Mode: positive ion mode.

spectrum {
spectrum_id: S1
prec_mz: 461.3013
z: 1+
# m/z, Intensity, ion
56.050, 40, C3H6N+
67.055, 10, 
69.034, 11, 
82.066, 32, 
84.081, 999, C5H10N+
85.029, 15, 
86.097, 48, C5H12N+
91.055, 10, 
96.045, 45, C5H6NO+
97.028, 13, 
130.087, 10, 
139.039, 10, 
163.039, 12, 
247.023, 13, 
332.222, 104, C20H30NO3+
346.238, 12, 
380.259, 13, 
397.285, 48, C25H37N2O2+
415.296, 89, C25H39N2O3+
461.301, 725, precursor
}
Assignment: Formula only (level 4): C26H40N2O5, [M+H]+. Energy setting: 27.5.

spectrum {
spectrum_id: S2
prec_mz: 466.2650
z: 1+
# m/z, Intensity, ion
55.055, 45, C4H7+
57.034, 87, C3H5O+
61.029, 32, 
67.055, 216, C5H7+
69.034, 116, C4H5O+
69.071, 92, C5H9+
79.055, 110, C6H7+
81.034, 29, 
81.071, 330, C6H9+
83.050, 32, 
83.086, 55, C6H11+
85.029, 95, C4H5O2+
85.065, 28, 
87.045, 55, C4H7O2+
91.055, 91, C7H7+
93.070, 227, C7H9+
95.086, 119, C7H11+
97.029, 81, C5H5O2+
97.065, 52, C6H9O+
105.070, 45, C8H9+
107.086, 126, C8H11+
109.102, 36, 
115.039, 107, C5H7O3+
117.070, 28, 
119.086, 33, 
121.065, 73, C8H9O+
121.101, 73, C9H13+
131.086, 33, 
133.050, 101, C5H9O4+
133.101, 42, C10H13+
135.117, 39, 
149.133, 160, C11H17+
159.117, 74, C12H15+
177.128, 42, C12H17O+
195.138, 65, C12H19O2+
269.175, 999, C15H25O4+
}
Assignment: C21H40NO10+; most likely C21H36O10 as [M+NH4]+. No structure assigned. Energy setting: 27.5.

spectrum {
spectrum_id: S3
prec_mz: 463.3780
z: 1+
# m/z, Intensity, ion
55.055, 118, C4H7+
57.071, 400, C4H9+
67.055, 63, C5H7+
69.071, 232, C5H9+
71.086, 277, C5H11+
81.071, 235, C6H9+
83.086, 156, C6H11+
85.102, 146, C6H13+
93.070, 93, C7H9+
95.086, 224, C7H11+
97.102, 116, C7H13+
105.070, 83, C8H9+
107.086, 65, C8H11+
109.065, 135, C7H9O+
109.102, 145, C8H13+
111.117, 51, C8H15+
121.101, 53, C9H13+
123.081, 106, C8H11O+
125.060, 136, C7H9O2+
127.076, 410, C7H11O2+
137.060, 75, C8H9O2+
139.075, 999, C8H11O2+
147.117, 55, C11H15+
151.075, 86, C9H11O2+
163.076, 55, C10H11O2+
167.070, 75, C9H11O3+
177.091, 140, C11H13O2+
179.106, 54, C11H15O2+
301.288, 57, 
319.300, 104, C22H39O+
347.331, 108, C24H43O+
373.306, 61, 
417.373, 171, C28H49O2+
427.356, 92, 
445.367, 843, C29H49O3+
463.379, 785, precursor
}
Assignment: The ion is C29H51O4+. Energy setting: 27.5.

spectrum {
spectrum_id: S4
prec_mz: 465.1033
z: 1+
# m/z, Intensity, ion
61.029, 15, C2H5O2+
69.034, 37, C4H5O+
81.034, 19, C5H5O+
85.029, 102, C4H5O2+
97.029, 36, C5H5O2+
109.029, 13, C6H5O2+
111.008, 10, C5H3O3+
121.029, 11, C7H5O2+
127.039, 22, C6H7O3+
137.023, 35, C7H5O3+
145.050, 18, C6H9O4+
153.018, 43, C7H5O4+
163.039, 11, C9H7O3+
165.018, 18, C8H5O4+
201.055, 21, C12H9O3+
229.050, 52, C13H9O4+
257.045, 30, C14H9O5+
285.040, 13, C15H9O6+
303.050, 999, C15H11O7+
}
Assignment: Level 2: Hyperoside | C21H20O12 | [M+H]+ | O=c1c(OC2OC(CO)C(O)C(O)C2O)c(-c2ccc(O)c(O)c2)oc2cc(O)cc(O)c12 Alternative with the same formula: Isoquercitroside (O=c1c(OC2OC(C(O)CO)C(O)C2O)c(-c2ccc(O)c(O)c2)oc2cc(O)cc(O)c12). Belongs to Phenylpropanoids and polyketides / Flavonoids. Energy setting: 27.5.

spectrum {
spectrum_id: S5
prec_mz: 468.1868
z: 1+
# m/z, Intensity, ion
60.082, 28, 
67.055, 56, C5H7+
69.071, 40, C5H9+
71.013, 32, 
83.050, 31, 
86.097, 109, 
95.050, 103, C6H7O+
97.065, 170, C6H9O+
104.107, 126, 
115.055, 28, 
123.044, 44, C7H7O2+
125.000, 62, 
135.044, 30, 
141.070, 38, 
149.060, 25, 
160.052, 72, 
161.060, 181, C10H9O2+
163.039, 286, C9H7O3+
167.086, 38, 
169.065, 80, C12H9O+
171.081, 25, 
173.060, 63, C11H9O2+
175.039, 54, C10H7O3+
184.073, 192, C9H12O4+•
187.075, 68, C12H11O2+
189.091, 281, C12H13O2+
195.081, 58, C14H11O+
197.060, 57, C13H9O2+
200.047, 94, 
213.091, 89, C14H13O2+
215.070, 470, C13H11O3+
217.087, 65, C13H13O3+
231.101, 63, 
241.085, 40, C15H13O3+
259.097, 999, C15H15O4+
277.107, 140, C15H17O5+
}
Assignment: Best ion formula, uncertain: C22H30NO10+. Energy setting: 27.5.

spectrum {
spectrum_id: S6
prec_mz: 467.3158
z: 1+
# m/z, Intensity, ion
67.055, 360, C5H7+
79.055, 326, C6H7+
81.071, 730, C6H9+
91.055, 429, C7H7+
93.070, 479, C7H9+
95.086, 636, C7H11+
105.070, 722, C8H9+
107.086, 702, C8H11+
109.102, 283, C8H13+
119.086, 999, C9H11+
121.101, 397, C9H13+
131.086, 590, C10H11+
133.101, 489, C10H13+
143.086, 385, C11H11+
145.101, 753, C11H13+
147.117, 373, C11H15+
157.101, 410, C12H13+
159.117, 433, C12H15+
161.133, 246, C12H17+
169.101, 215, C13H13+
171.117, 307, C13H15+
173.133, 481, C13H17+
175.148, 297, C13H19+
183.117, 227, C14H15+
185.133, 419, C14H17+
187.148, 500, C14H19+
197.132, 222, C15H17+
199.148, 509, C15H19+
201.164, 375, C15H21+
211.148, 198, C16H19+
213.164, 176, C16H21+
403.300, 579, C29H39O+
421.310, 904, C29H41O2+
431.296, 165, C30H39O2+
449.305, 545, C30H41O3+
467.317, 833, precursor
}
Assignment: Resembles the [M+H-H2O]+ spectrum of Asiatic Acid (CC1CCC2(C(=O)O)CCC3(C)C(=CCC4C5(C)CC(O)C(O)C(C)(CO)C5CCC43C)C2C1C, m/z 471.3469); the precursor differs by -H4. That gives C30H43O4+. Treat the relationship as a lead only. Energy setting: 27.5.

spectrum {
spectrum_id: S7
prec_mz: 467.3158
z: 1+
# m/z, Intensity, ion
67.055, 195, C5H7+
69.071, 167, C5H9+
81.071, 283, C6H9+
91.055, 170, C7H7+
93.070, 280, C7H9+
95.086, 317, C7H11+
105.070, 326, C8H9+
107.086, 355, C8H11+
109.102, 227, C8H13+
119.086, 460, C9H11+
121.101, 269, C9H13+
131.086, 269, C10H11+
133.101, 281, C10H13+
143.086, 310, C11H11+
145.101, 392, C11H13+
147.117, 211, C11H15+
157.101, 443, C12H13+
159.117, 181, C12H15+
161.132, 177, C12H17+
169.101, 165, C13H13+
171.117, 194, C13H15+
173.133, 235, C13H17+
175.149, 168, C13H19+
185.133, 169, C14H17+
187.148, 195, C14H19+
199.148, 270, C15H19+
201.164, 286, C15H21+
211.148, 285, C16H19+
213.164, 187, C16H21+
239.180, 191, 
257.154, 571, C17H21O2+
403.300, 287, C29H39O+
421.311, 248, C29H41O2+
423.327, 160, 
449.305, 652, C30H41O3+
467.317, 999, precursor
}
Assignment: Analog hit: Asiatic Acid | CC1CCC2(C(=O)O)CCC3(C)C(=CCC4C5(C)CC(O)C(O)C(C)(CO)C5CCC43C)C2C1C | [M+H-H2O]+ | delta -4.0313 | -H4. Ion formula C30H43O4+. The link is tentative. Energy setting: 27.5.

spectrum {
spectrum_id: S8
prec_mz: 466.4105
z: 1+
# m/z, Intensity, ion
55.055, 56, C4H7+
57.034, 46, C3H5O+
57.071, 999, C4H9+
59.050, 737, C3H7O+
67.055, 104, C5H7+
69.071, 42, C5H9+
71.086, 901, C5H11+
81.071, 30, 
83.086, 52, C6H11+
85.102, 806, C6H13+
95.086, 23, 
97.102, 24, 
99.117, 93, C7H15+
101.097, 37, 
109.102, 100, C8H13+
117.091, 218, C6H13O2+
141.163, 70, C10H21+
158.890, 31, 
175.133, 71, C9H19O3+
199.205, 236, C13H27O+
240.231, 26, 
257.247, 267, 
449.385, 71, C25H53O6+
}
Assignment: C25H56NO6+; most likely C25H52O6 as [M+NH4]+. No structure assigned. Likely class: Organooxygen compounds. Energy setting: 27.5.
Candidates for C25H52O6 [M+NH4]+, with the chance of each: CCCCCCCCCCOC(C)COC(C)COC(C)COC(C)COC(C)CO: 0.17 | CCCCCCCCCCOCC(C)OCC(C)OCC(C)OCC(C)OCC(C)O (in silico): 0.16 | other: 0.67

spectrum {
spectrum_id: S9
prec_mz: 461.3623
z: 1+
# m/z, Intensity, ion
55.055, 279, 
67.055, 497, C5H7+
69.071, 361, C5H9+
71.050, 186, C4H7O+
79.055, 283, C6H7+
81.071, 629, C6H9+
83.086, 285, C6H11+
91.055, 357, C7H7+
93.070, 760, C7H9+
95.086, 665, C7H11+
97.102, 175, 
105.070, 536, C8H9+
107.086, 987, C8H11+
109.102, 695, C8H13+
119.086, 604, C9H11+
121.101, 999, C9H13+
123.117, 258, C9H15+
125.097, 335, C8H13O+
127.112, 165, C8H15O+
131.086, 170, C10H11+
133.101, 694, C10H13+
135.117, 505, C10H15+
143.107, 804, 
145.102, 302, C11H13+
147.117, 415, C11H15+
149.132, 479, C11H17+
153.091, 181, C9H13O2+
159.117, 317, C12H15+
161.133, 403, C12H17+
163.148, 175, C12H19+
173.133, 174, C13H17+
189.164, 185, C14H21+
201.164, 367, C15H21+
203.180, 216, C15H23+
407.331, 299, C29H43O+
425.343, 631, C29H45O2+
}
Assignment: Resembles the [M+H-H2O]+ spectrum of Panaxatriol (CC1(C)CCCC(C)(C2CCC3(C)C2C(O)CC2C4(C)CCC(O)C(C)(C)C4C(O)CC23C)O1, m/z 459.3833); the precursor differs by +O -CH2. That gives C29H49O4+. The scaffold is a hypothesis. Energy setting: 27.5.

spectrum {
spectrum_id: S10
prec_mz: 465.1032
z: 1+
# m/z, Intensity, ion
79.055, 10, 
81.070, 11, 
85.029, 13, 
91.055, 12, 
93.071, 16, 
95.086, 10, 
97.029, 15, 
105.070, 17, 
111.081, 18, 
121.065, 11, 
135.044, 10, 
145.101, 22, 
159.117, 12, 
163.039, 37, 
164.043, 17, 
187.040, 10, 
187.112, 20, 
193.050, 40, C10H9O4+
215.034, 10, 
215.107, 15, 
217.051, 14, 
228.042, 19, 
233.044, 34, 
245.045, 18, 
246.053, 34, 
256.037, 28, 
257.045, 28, 
260.033, 13, 
273.039, 15, 
274.047, 131, C14H10O6+•
285.040, 12, 
303.050, 999, C15H11O7+
304.054, 10, 
}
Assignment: The ion is C21H21O12+. Likely class: Flavonoids. Energy setting: 27.5.

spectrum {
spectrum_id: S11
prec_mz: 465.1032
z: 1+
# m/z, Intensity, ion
61.029, 17, C2H5O2+
69.034, 37, C4H5O+
70.066, 23, 
81.034, 27, C5H5O+
85.029, 99, C4H5O2+
97.029, 40, C5H5O2+
109.029, 16, C6H5O2+
111.008, 10, C5H3O3+
121.029, 10, C7H5O2+
127.039, 19, C6H7O3+
137.023, 37, C7H5O3+
145.050, 19, C6H9O4+
153.018, 42, C7H5O4+
165.018, 21, C8H5O4+
201.055, 19, C12H9O3+
229.050, 48, C13H9O4+
257.044, 26, C14H9O5+
303.050, 999, C15H11O7+
}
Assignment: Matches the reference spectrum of Hyperoside. Formula C21H20O12, ion [M+H]+, structure O=c1c(OC2OC(CO)C(O)C(O)C2O)c(-c2ccc(O)c(O)c2)oc2cc(O)cc(O)c12. The spectrum does not separate it from Isoquercitroside (O=c1c(OC2OC(C(O)CO)C(O)C2O)c(-c2ccc(O)c(O)c2)oc2cc(O)cc(O)c12). Energy setting: 27.5.

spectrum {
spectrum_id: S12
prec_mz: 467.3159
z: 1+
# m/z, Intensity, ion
67.055, 266, C5H7+
79.055, 293, C6H7+
81.071, 715, C6H9+
91.055, 333, C7H7+
93.070, 490, C7H9+
95.086, 617, C7H11+
97.065, 452, C6H9O+
105.070, 541, C8H9+
107.086, 714, C8H11+
109.101, 361, C8H13+
119.086, 999, C9H11+
121.101, 398, C9H13+
131.086, 581, C10H11+
133.101, 558, C10H13+
143.086, 321, C11H11+
145.101, 855, C11H13+
147.117, 440, C11H15+
151.039, 349, C8H7O3+
157.101, 493, C12H13+
159.117, 672, C12H15+
161.132, 256, C12H17+
163.039, 282, C9H7O3+
171.117, 331, C13H15+
173.133, 568, C13H17+
175.148, 291, C13H19+
183.117, 255, C14H15+
185.133, 345, C14H17+
187.148, 430, C14H19+
199.148, 440, C15H19+
201.164, 452, C15H21+
219.102, 363, C13H15O3+
259.096, 472, C15H15O4+
403.301, 293, C29H39O+
421.309, 304, 
449.307, 508, C30H41O3+
467.317, 780, precursor
}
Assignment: The ion is C30H43O4+. Energy setting: 27.5.

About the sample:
Source given for the study: Coffea arabica
Acquired on: Q Exactive
Project: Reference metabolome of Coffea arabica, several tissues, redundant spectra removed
